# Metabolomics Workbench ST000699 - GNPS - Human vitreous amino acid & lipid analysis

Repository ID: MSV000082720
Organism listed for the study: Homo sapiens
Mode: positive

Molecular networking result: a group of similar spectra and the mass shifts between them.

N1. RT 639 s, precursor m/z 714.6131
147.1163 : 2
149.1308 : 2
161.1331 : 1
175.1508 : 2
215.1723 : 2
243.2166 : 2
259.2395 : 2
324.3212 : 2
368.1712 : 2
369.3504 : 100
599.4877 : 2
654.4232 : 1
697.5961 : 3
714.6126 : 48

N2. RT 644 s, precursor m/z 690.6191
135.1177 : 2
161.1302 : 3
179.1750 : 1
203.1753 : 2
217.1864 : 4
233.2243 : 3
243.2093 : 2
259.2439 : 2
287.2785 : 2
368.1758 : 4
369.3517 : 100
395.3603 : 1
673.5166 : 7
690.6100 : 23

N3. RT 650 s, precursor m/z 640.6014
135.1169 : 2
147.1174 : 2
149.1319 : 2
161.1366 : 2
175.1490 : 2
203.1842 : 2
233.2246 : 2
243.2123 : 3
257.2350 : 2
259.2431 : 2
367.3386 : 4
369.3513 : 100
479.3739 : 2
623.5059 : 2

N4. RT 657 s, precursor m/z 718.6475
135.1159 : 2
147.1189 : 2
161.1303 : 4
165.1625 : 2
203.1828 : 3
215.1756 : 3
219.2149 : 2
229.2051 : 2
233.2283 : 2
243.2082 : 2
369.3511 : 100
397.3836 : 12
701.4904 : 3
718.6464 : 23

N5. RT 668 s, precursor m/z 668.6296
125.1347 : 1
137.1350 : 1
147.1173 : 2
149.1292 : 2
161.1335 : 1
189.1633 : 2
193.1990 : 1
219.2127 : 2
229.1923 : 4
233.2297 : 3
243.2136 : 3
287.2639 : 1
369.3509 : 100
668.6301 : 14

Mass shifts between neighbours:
N5 vs N3: delta m/z 28.0283, +C2H4
N2 vs N3: delta m/z 50.0177, +C4H2
N1 vs N3: delta m/z 74.0117, +C6H2
N4 vs N3: delta m/z 78.0461, +C6H6

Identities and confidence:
N3: cholesteryl ester; CE 16:1; C43H74O2; [M+NH4]+. The chain is known only by its carbons and double bonds.
N5: CE 18:1, C45H78O2, [M+NH4]+; cholesteryl ester by its class-specific fragments. The chain is known only by its carbons and double bonds.
N2: Level 3: CE 20:4 | C47H76O2 | [M+NH4]+. The chain is known only by its carbons and double bonds.
N1: CE 22:6, C49H76O2, [M+NH4]+; cholesteryl ester by its class-specific fragments. Double-bond position and branching are not determined.
N4: cholesteryl ester; CE 22:4; C49H80O2; [M+NH4]+.
